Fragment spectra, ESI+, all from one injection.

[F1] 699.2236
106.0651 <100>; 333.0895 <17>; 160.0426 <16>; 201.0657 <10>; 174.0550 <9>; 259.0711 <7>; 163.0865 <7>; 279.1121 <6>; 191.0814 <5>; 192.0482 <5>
Composition C32H39N6O8S2+; not identified further. Likely class: Peptidomimetics. (p = 0.99). It comes off at 245 s.
Annotated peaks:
  106.0651: C7H8N+
  160.0426: C6H10NO2S+
  163.0865: C9H11N2O+
  174.0550: C10H8NO2+
  191.0814: C10H11N2O2+
  192.0482: C10H10NOS+

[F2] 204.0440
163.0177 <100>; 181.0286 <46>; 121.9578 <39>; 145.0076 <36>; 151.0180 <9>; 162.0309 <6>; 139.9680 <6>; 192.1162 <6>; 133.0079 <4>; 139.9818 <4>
No annotation. It comes off at 298 s.

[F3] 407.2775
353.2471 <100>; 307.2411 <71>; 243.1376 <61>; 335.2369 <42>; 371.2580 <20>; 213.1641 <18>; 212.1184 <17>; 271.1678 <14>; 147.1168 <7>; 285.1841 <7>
Formula C24H38O5, ion [M+H]+. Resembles 3-alpha-7-beta-12-keto (C1(=O)CC2C(C(O)CC3CC(O)CCC32C)C2CCC(C(C)CCC(=O)O)C12C) but not peak for peak; possibly an isomer. Belongs to Lipids and lipid-like molecules > Steroids and steroid derivatives. It comes off at 316 s.
Annotated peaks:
  147.1168: C11H15+
  213.1641: C16H21+
  307.2411: C23H31+
  335.2369: C24H31O+ (H8O4 lost)
  353.2471: C24H33O2+ (3 H2O lost)
  371.2580: C24H35O3+ (2 H2O lost)

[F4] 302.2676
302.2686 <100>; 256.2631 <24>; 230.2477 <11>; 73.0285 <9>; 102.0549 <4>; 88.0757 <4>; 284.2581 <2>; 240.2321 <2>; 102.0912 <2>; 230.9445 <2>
C17H36NO3+; most likely C17H35NO3 as [M+H]+. No structure assigned. (p = 0.73). It comes off at 331 s.
Annotated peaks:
  73.0285: C3H5O2+
  88.0757: C4H10NO+
  102.0549: C4H8NO2+
  102.0912: C5H12NO+
  230.2477: C14H32NO+ (C3H4O2 lost)
  240.2321: C15H30NO+ (C2H6O2 lost)
  256.2631: C16H34NO+ (CH2O2 lost)
  284.2581: C17H34NO2+ (H2O lost)
  302.2686: precursor

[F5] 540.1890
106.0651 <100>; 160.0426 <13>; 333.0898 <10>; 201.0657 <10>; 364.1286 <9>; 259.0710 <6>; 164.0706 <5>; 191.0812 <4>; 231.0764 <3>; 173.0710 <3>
C26H30N5O6S+; most likely C26H29N5O6S as [M+H]+. No structure assigned. Likely class: Peptidomimetics. (p = 0.97). It comes off at 245 s.
Annotated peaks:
  106.0651: C7H8N+
  160.0426: C6H10NO2S+
  164.0706: C9H10NO2+
  191.0812: C10H11N2O2+

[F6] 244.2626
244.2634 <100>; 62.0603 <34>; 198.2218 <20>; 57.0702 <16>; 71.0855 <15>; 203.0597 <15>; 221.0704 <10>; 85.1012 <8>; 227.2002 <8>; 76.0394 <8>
C15H34NO+; most likely C15H33NO as [M+H]+. No structure assigned. (p = 0.99). It comes off at 333 s.
Chance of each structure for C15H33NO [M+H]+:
  2-(tridecan-2-ylamino)ethanol, CCCCCCCCCCCC(C)NCCO (49%)
  2-tridecoxyethanamine, CCCCCCCCCCCCCOCCN (4%)
  1-(tridecan-2-ylamino)ethanol, CCCCCCCCCCCC(C)NC(C)O (3%)
  other (44%)
Annotated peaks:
  57.0702: C4H9+
  62.0603: C2H8NO+
  71.0855: C5H11+
  85.1012: C6H13+
  198.2218: C13H28N+ (C2H6O lost)
  244.2634: precursor

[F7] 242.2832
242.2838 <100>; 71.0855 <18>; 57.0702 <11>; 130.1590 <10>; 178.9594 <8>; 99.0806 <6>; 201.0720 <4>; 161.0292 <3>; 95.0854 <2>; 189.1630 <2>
Composition C16H36N+; not identified further. Likely class: Organonitrogen compounds. (p = 1.00). It comes off at 345 s.
Annotated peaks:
  57.0702: C4H9+
  71.0855: C5H11+
  130.1590: C8H20N+
  242.2838: precursor

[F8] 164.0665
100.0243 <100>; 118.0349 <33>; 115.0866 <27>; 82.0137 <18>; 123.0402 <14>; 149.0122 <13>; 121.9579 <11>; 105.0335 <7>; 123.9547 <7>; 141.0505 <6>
Unknown. It comes off at 242 s.

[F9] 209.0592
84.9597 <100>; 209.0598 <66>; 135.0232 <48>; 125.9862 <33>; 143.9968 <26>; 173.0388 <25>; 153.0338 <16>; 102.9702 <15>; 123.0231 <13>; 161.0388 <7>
No annotation. It comes off at 305 s.

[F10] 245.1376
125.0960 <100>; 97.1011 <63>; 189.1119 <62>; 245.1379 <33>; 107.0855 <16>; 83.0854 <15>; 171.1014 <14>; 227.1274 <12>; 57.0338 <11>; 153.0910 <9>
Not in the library, but it fragments like Diethyl 2-methyl-3-oxosuccinate (CCOC(=O)C(=O)C(C)C(=O)OCC) offset by +42.0470 = +C3H6. Formula C12H20O5, [M+H]+. Treat the relationship as a lead only. It comes off at 222 s.
Annotated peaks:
  57.0338: C3H5O+
  83.0854: C6H11+
  97.1011: C7H13+
  107.0855: C8H11+
  125.0960: C8H13O+
  153.0910: C9H13O2+ (C3H8O3 lost)
  171.1014: C9H15O3+ (C3H6O2 lost)
  189.1119: C9H17O4+ (C3H4O lost)
  245.1379: precursor

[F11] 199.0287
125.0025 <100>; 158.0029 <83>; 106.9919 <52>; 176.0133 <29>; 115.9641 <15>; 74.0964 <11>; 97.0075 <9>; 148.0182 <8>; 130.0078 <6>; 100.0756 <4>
No annotation. It comes off at 279 s.

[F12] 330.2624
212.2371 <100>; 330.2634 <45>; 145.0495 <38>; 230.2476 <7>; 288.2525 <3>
C18H36NO4+; most likely C18H35NO4 as [M+H]+. No structure assigned. (p = 0.97). It comes off at 328 s.
Annotated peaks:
  145.0495: C6H9O4+
  212.2371: C14H30N+
  230.2476: C14H32NO+
  330.2634: precursor

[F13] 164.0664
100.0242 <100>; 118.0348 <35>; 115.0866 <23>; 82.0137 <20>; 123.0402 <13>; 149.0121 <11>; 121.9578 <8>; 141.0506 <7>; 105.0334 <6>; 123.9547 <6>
Unassigned. It comes off at 257 s.

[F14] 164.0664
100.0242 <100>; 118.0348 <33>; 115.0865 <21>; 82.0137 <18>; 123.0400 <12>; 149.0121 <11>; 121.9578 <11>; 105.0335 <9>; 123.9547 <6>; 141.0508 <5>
No confident match or formula. It comes off at 218 s.

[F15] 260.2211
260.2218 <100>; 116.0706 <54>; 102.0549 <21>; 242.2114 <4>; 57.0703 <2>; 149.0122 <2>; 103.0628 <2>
C14H30NO3+; most likely C14H29NO3 as [M+H]+. No structure assigned. (p = 0.90). It comes off at 287 s.
Annotated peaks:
  102.0549: C4H8NO2+
  116.0706: C5H10NO2+
  242.2114: C14H28NO2+ (H2O lost)
  260.2218: precursor

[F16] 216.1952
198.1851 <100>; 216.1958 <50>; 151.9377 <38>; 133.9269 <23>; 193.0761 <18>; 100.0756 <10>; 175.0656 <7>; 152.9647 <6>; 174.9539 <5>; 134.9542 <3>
C12H26NO2+; most likely C12H25NO2 as [M+H]+. No structure assigned. (p = 0.92). It comes off at 244 s.
Annotated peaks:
  100.0756: C5H10NO+
  198.1851: C12H24NO+ (H2O lost)
  216.1958: precursor

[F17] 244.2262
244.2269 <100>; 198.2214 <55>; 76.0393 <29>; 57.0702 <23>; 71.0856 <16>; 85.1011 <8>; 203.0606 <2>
Level 2: C14H29NO2 | [M+H]+ | CCCCCCCCCCCCNCC(=O)O Branching and double-bond position are not determined by this spectrum. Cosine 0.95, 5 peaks. It comes off at 327 s.
Annotated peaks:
  57.0702: C4H9+
  71.0856: C5H11+
  76.0393: C2H6NO2+
  85.1011: C6H13+
  198.2214: C13H28N+ (CH2O2 lost)
  244.2269: precursor

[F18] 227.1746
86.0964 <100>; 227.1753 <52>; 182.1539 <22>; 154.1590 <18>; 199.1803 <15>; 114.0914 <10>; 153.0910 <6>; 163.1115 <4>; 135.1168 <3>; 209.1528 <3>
C12H23N2O2+; most likely C12H22N2O2 as [M+H]+. No structure assigned. Likely class: Carboxylic acids and derivatives. (p = 0.94). It comes off at 234 s.
Chance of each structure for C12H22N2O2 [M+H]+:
  Cyclo(L-leucyl-leucyl), CC(C)CC1NC(=O)C(CC(C)C)NC1=O (51%)
  Cyclo-(Leu-Ile), CCC(C)C1N=C(O)C(CC(C)C)N=C1O (4%)
  other (45%)
Annotated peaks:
  86.0964: C5H12N+
  114.0914: C6H12NO+
  153.0910: C9H13O2+ (C3H10N2 lost)
  154.1590: C10H20N+ (C2H3NO2 lost)
  163.1115: C11H15O+ (CH8N2O lost)
  182.1539: C11H20NO+ (CH3NO lost)
  199.1803: C11H23N2O+ (CO lost)
  227.1753: precursor

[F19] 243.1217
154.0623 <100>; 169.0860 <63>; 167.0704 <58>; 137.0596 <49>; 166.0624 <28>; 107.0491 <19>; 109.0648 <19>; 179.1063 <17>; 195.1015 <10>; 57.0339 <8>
C12H19O5+; most likely C12H18O5 as [M+H]+. No structure assigned. (p = 1.00). It comes off at 250 s.
Chance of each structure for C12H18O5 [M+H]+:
  COc1cc(C)cc(OC)c1OCC(O)CO (in silico) (12%)
  3-(2,5-dimethoxy-4-methylphenoxy)propane-1,2-diol, COc1cc(OCC(O)CO)c(OC)cc1C (3%)
  other (85%)
Annotated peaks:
  57.0339: C3H5O+
  107.0491: C7H7O+
  109.0648: C7H9O+
  137.0596: C8H9O2+
  154.0623: C8H10O3+•
  166.0624: C9H10O3+•
  167.0704: C9H11O3+ (C3H8O2 lost)
  169.0860: C9H13O3+ (C3H6O2 lost)
  179.1063: C11H15O2+ (CH2O2 + H2O lost)
  195.1015: C11H15O3+ (CH4O2 lost)

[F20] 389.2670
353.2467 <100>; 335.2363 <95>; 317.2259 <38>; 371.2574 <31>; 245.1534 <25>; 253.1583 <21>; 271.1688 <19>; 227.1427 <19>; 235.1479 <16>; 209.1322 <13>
Composition C24H37O4+; not identified further. Likely class: Steroids and steroid derivatives. (p = 1.00). It comes off at 313 s.
Annotated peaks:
  209.1322: C16H17+
  227.1427: C16H19O+
  245.1534: C16H21O2+
  271.1688: C18H23O2+
  317.2259: C24H29+ (H8O4 lost)
  335.2363: C24H31O+ (3 H2O lost)
  353.2467: C24H33O2+ (2 H2O lost)
  371.2574: C24H35O3+ (H2O lost)

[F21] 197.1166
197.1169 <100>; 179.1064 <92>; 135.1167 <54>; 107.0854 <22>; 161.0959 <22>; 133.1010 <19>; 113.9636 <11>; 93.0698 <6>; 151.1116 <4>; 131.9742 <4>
Putatively Loliolide (C11H16O3, [M+H]+): C1(=O)C=C2C(C)(C)CC(O)CC2(C)O1. Belongs to Benzofurans. It comes off at 235 s.
Annotated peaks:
  93.0698: C7H9+
  107.0854: C8H11+ (C3H6O3 lost)
  133.1010: C10H13+ (CH2O2 + H2O lost)
  135.1167: C10H15+ (CH2O3 lost)
  151.1116: C10H15O+ (CH2O2 lost)
  161.0959: C11H13O+ (2 H2O lost)
  179.1064: C11H15O2+ (H2O lost)
  197.1169: precursor

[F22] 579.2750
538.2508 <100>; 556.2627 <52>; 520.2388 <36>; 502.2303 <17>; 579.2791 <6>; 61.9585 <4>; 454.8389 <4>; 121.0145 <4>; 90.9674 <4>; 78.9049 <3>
No annotation. It comes off at 274 s.

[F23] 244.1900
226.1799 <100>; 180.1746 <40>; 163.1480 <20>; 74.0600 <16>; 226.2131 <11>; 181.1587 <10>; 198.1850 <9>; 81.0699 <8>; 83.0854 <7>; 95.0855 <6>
C13H26NO3+; most likely C13H25NO3 as [M+H]+. No structure assigned. Likely class: Fatty Acyls. (p = 0.97). It comes off at 290 s.
Chance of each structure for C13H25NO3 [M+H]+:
  13-amino-13-oxotridecanoic acid, NC(=O)CCCCCCCCCCCC(=O)O (in silico) (21%)
  other (79%)
Annotated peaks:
  74.0600: C3H8NO+
  81.0699: C6H9+
  83.0854: C6H11+
  95.0855: C7H11+
  163.1480: C12H19+ (CH7NO3 lost)
  180.1746: C12H22N+ (CH2O2 + H2O lost)
  181.1587: C12H21O+ (CH5NO2 lost)
  198.1850: C12H24NO+ (CH2O2 lost)
  226.1799: C13H24NO2+ (H2O lost)

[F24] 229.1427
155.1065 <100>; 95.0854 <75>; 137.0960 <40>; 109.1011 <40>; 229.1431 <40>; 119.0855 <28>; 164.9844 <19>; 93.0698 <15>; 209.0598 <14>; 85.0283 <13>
C12H21O4+; most likely C12H20O4 as [M+H]+. No structure assigned. (p = 0.94). It comes off at 278 s.
Annotated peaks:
  85.0283: C4H5O2+
  93.0698: C7H9+
  95.0854: C7H11+
  109.1011: C8H13+
  119.0855: C9H11+
  137.0960: C9H13O+ (C3H8O3 lost)
  155.1065: C9H15O2+ (C3H6O2 lost)
  229.1431: precursor

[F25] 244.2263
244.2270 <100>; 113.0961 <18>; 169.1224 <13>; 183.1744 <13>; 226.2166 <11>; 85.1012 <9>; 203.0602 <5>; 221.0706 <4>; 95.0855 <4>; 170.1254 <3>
C14H30NO2+; most likely C14H29NO2 as [M+H]+. No structure assigned. (p = 0.91). It comes off at 260 s.
Chance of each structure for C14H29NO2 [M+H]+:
  CCCCCCC(=O)CCCCCNCCO (in silico) (12%)
  other (88%)
Annotated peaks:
  85.1012: C6H13+
  95.0855: C7H11+
  113.0961: C7H13O+
  183.1744: C12H23O+ (C2H7NO lost)
  226.2166: C14H28NO+ (H2O lost)
  244.2270: precursor

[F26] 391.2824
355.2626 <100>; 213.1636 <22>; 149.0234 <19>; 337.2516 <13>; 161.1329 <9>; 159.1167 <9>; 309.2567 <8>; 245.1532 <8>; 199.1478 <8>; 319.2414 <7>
Level 2: cholic acid | C24H40O5 | [M+H-H2O]+ | CC(CCC(=O)O)C1CCC2C3C(O)CC4CC(O)CCC4(C)C3CC(O)C12C. Belongs to Lipids and lipid-like molecules / Steroids and steroid derivatives. It comes off at 339 s.
Annotated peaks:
  149.0234: C8H5O3+
  159.1167: C12H15+
  161.1329: C12H17+
  199.1478: C15H19+
  213.1636: C16H21+
  245.1532: C16H21O2+
  309.2567: C23H33+ (CH6O4 lost)
  319.2414: C24H31+ (H8O4 lost)
  337.2516: C24H33O+ (3 H2O lost)
  355.2626: C24H35O2+ (2 H2O lost)

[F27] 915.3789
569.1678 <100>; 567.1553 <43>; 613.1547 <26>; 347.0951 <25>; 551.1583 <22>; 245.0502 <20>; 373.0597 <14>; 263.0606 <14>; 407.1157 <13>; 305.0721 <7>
No annotation. It comes off at 301 s.

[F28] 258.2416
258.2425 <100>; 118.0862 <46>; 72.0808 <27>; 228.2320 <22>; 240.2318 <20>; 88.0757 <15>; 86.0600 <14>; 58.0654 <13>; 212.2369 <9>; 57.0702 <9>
Composition C15H32NO2+; not identified further. (p = 0.98). It comes off at 338 s.
Annotated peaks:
  57.0702: C4H9+
  58.0654: C3H8N+
  72.0808: C4H10N+
  86.0600: C4H8NO+
  88.0757: C4H10NO+
  118.0862: C5H12NO2+
  212.2369: C14H30N+ (CH2O2 lost)
  228.2320: C14H30NO+ (CH2O lost)
  240.2318: C15H30NO+ (H2O lost)
  258.2425: precursor

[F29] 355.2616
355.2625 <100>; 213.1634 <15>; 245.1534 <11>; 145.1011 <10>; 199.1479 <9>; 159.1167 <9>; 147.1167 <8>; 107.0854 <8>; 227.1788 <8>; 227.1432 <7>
Composition C24H35O2+; not identified further. Likely class: Steroids and steroid derivatives. (p = 1.00). It comes off at 338 s.
Annotated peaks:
  107.0854: C8H11+
  145.1011: C11H13+
  147.1167: C11H15+
  159.1167: C12H15+
  199.1479: C15H19+
  213.1634: C16H21+
  227.1432: C16H19O+
  227.1788: C17H23+
  245.1534: C16H21O2+
  355.2625: precursor

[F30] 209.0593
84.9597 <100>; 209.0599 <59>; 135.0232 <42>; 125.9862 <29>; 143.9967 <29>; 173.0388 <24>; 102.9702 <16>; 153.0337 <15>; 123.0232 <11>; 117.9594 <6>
Not annotated. It comes off at 329 s.

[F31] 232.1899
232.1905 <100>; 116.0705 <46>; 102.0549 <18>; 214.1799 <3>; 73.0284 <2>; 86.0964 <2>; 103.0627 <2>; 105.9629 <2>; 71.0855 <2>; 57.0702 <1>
Composition C12H26NO3+; not identified further. (p = 0.99). It comes off at 245 s.
Annotated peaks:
  73.0284: C3H5O2+
  86.0964: C5H12N+
  102.0549: C4H8NO2+
  116.0705: C5H10NO2+
  214.1799: C12H24NO2+ (H2O lost)
  232.1905: precursor

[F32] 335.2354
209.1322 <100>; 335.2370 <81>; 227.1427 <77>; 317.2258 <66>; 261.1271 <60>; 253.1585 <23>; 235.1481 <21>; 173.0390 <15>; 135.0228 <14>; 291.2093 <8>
Best ion formula, uncertain: C24H31O+. May be an in-source fragment. (p = 0.85). It comes off at 315 s.
Annotated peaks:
  209.1322: C16H17+
  227.1427: C16H19O+
  235.1481: C18H19+
  253.1585: C18H21O+ (C6H10 lost)
  317.2258: C24H29+ (H2O lost)
  335.2370: precursor

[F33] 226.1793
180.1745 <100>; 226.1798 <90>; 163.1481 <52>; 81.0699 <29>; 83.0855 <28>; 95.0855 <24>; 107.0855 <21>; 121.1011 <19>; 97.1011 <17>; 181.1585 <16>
Composition C13H24NO2+; not identified further. (p = 1.00). It comes off at 290 s.
Annotated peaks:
  81.0699: C6H9+
  83.0855: C6H11+
  95.0855: C7H11+
  97.1011: C7H13+
  107.0855: C8H11+
  121.1011: C9H13+
  163.1481: C12H19+ (CH5NO2 lost)
  180.1745: C12H22N+ (CH2O2 lost)
  181.1585: C12H21O+ (CH3NO lost)
  226.1798: precursor

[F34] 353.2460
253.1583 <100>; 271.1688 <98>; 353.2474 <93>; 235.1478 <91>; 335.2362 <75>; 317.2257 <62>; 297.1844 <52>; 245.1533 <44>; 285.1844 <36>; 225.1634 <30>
Composition C24H33O2+; not identified further. Likely class: Steroids and steroid derivatives. (p = 0.99). It comes off at 313 s.
Annotated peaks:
  225.1634: C17H21+
  235.1478: C18H19+
  245.1533: C16H21O2+
  253.1583: C18H21O+
  271.1688: C18H23O2+ (C6H10 lost)
  285.1844: C19H25O2+ (C5H8 lost)
  297.1844: C20H25O2+ (C4H8 lost)
  317.2257: C24H29+ (2 H2O lost)
  335.2362: C24H31O+ (H2O lost)
  353.2474: precursor

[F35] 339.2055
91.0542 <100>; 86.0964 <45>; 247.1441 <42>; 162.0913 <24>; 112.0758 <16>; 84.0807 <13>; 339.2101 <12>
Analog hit: Denatonium | CC[N+](CC)(CC(=O)Nc1c(C)cccc1C)Cc1ccccc1 | [M]+ | delta +13.9793 | +O -H2. That gives C21H27N2O2+. Probably CH2 oxidized to a carbonyl; the site is not known. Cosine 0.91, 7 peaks. It comes off at 248 s.
Annotated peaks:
  84.0807: C5H10N+
  86.0964: C5H12N+
  91.0542: C7H7+
  112.0758: C6H10NO+
  162.0913: C10H12NO+
  247.1441: C14H19N2O2+ (C7H8 lost)
  339.2101: precursor

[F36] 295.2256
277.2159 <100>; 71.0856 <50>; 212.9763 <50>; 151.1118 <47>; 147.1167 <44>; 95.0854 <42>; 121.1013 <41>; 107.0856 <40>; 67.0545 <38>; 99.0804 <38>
Composition C18H31O3+; not identified further. (p = 1.00). It comes off at 294 s.
Annotated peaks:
  67.0545: C5H7+
  71.0856: C5H11+
  95.0854: C7H11+
  99.0804: C6H11O+
  107.0856: C8H11+
  121.1013: C9H13+
  147.1167: C11H15+
  151.1118: C10H15O+
  277.2159: C18H29O2+ (H2O lost)

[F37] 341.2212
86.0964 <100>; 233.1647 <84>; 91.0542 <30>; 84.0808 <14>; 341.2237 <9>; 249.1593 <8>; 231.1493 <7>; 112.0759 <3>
Composition C21H29N2O2+; not identified further. (p = 1.00). It comes off at 230 s.
Annotated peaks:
  84.0808: C5H10N+
  86.0964: C5H12N+
  91.0542: C7H7+
  231.1493: C14H19N2O+
  233.1647: C14H21N2O+
  249.1593: C14H21N2O2+ (C7H8 lost)
  341.2237: precursor

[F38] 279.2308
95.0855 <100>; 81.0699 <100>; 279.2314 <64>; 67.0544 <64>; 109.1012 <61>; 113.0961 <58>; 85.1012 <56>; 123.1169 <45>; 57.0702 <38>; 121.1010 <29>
Composition C18H31O2+; not identified further. Likely class: Fatty Acyls. (p = 1.00). It comes off at 340 s.
Annotated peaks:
  57.0702: C4H9+
  67.0544: C5H7+
  81.0699: C6H9+
  85.1012: C6H13+
  95.0855: C7H11+
  109.1012: C8H13+
  113.0961: C7H13O+
  121.1010: C9H13+
  123.1169: C9H15+
  279.2314: precursor

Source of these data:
Species: Ursus arctos
MS platform: Q Exactive
Study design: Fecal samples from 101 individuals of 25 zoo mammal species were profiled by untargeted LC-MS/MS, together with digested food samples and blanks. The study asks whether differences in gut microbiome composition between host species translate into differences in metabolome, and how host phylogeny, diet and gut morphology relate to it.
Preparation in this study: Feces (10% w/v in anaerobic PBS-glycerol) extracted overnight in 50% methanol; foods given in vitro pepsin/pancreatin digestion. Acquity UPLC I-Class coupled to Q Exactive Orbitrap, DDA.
Material: feces
Method: LC-MS/MS, Q Exactive, DDA
Extract: 50% methanol
Project: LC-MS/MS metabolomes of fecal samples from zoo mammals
Tags: Feces
